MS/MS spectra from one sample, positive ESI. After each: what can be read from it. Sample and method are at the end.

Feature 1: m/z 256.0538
68.0501 121; 92.0499 246 C6H6N+; 93.0579 240; 99.0557 257; 108.0447 637 C6H6NO+; 109.0481 53; 110.0603 41; 146.0713 46; 147.0791 177; 156.0115 86; 157.0148 89; 158.0065 999; 160.0869 158; 188.0818 119; 256.0554 257 C13H10N3OS+ precursor
Assignment: Formula C13H9N3OS ([M+H]+), rings plus double bonds: 11. No structure assigned. RT 2.1 min.

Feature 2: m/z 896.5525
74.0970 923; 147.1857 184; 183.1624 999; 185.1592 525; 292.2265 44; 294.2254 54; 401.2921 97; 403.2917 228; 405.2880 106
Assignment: Not annotated. RT 2.5 min.

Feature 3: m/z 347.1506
183.0921 58 C12H11N2+; 185.1075 999 C12H13N2+; 329.1397 171 C20H17N4O+; 347.1502 961 C20H19N4O2+ precursor
Assignment: Ion formula probably C20H19N4O2+. RT 2.7 min.

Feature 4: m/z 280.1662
57.0706 243 C4H9+; 85.0649 129 C5H9O+; 86.0967 46 C5H12N+; 98.0601 93 C5H8NO+; 121.0285 69 C7H5O2+; 136.0757 139 C8H10NO+; 151.0867 999 C8H11N2O+; 167.0814 103 C8H11N2O2+; 168.1121 40; 234.1607 53 C13H20N3O+; 237.1016 181; 252.1125 72; 262.1555 174 C14H20N3O2+; 280.1643 138 C14H22N3O3+ precursor
Assignment: Composition C14H22N3O3+; not identified further. RT 2.5 min.

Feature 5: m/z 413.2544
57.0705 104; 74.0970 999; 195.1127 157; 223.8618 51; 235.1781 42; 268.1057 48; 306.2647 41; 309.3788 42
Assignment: No annotation. RT 2.5 min.

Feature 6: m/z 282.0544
65.0393 145 C5H5+; 93.0340 248 C6H5O+; 99.0561 270 C4H7N2O+; 108.0444 111 C6H6NO+; 120.0445 442 C7H6NO+; 121.0527 105 C7H7NO+•; 122.0601 407 C7H8NO+; 136.0395 439 C7H6NO2+; 138.0553 146 C7H8NO2+; 146.0713 220 C8H8N3+; 148.0506 601 C7H6N3O+; 160.0867 178 C9H10N3+; 161.0017 147 C4H5N2O3S+; 174.0662 356 C9H8N3O+; 175.0743 212 C9H9N3O+•; 176.0821 107 C9H10N3O+; 184.0063 973 C7H6NO3S+; 188.0814 407 C10H10N3O+; 204.0223 101 C9H6N3OS+; 216.0774 120 C11H10N3O2+; 222.0334 187 C9H8N3O2S+; 282.0529 999 C11H12N3O4S+ precursor
Assignment: Formula only (level 4): C11H11N3O4S, [M+H]+. RT 2.3 min.

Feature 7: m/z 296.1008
65.0390 82 C5H5+; 74.0968 189; 93.0338 74 C6H5O+; 99.0555 57 C4H7N2O+; 108.0444 194 C6H6NO+; 134.0600 507 C8H8NO+; 136.0763 242 C8H10NO+; 146.0711 66 C8H8N3+; 150.0540 68; 153.1018 93 C8H13N2O+; 156.0113 64; 160.0872 107 C9H10N3+; 162.0655 121; 188.0816 200 C10H10N3O+; 190.0985 60 C10H12N3O+; 194.0389 107; 198.0220 471; 218.8694 59; 234.9018 63; 244.8862 79; 260.1072 85; 296.1005 999 C14H15N3NaO3+ precursor
Assignment: Composition C14H15N3NaO3+; not identified further. This ion alone may not settle the call. RT 2.4 min.

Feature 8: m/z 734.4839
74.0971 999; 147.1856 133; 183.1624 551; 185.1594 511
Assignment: Unknown. RT 2.3 min.

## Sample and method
Organism or sample type: Bacillus subtilis
Treatment: sulfamethoxazole
Title: ChemProp2-Xenobiotic Metabolism
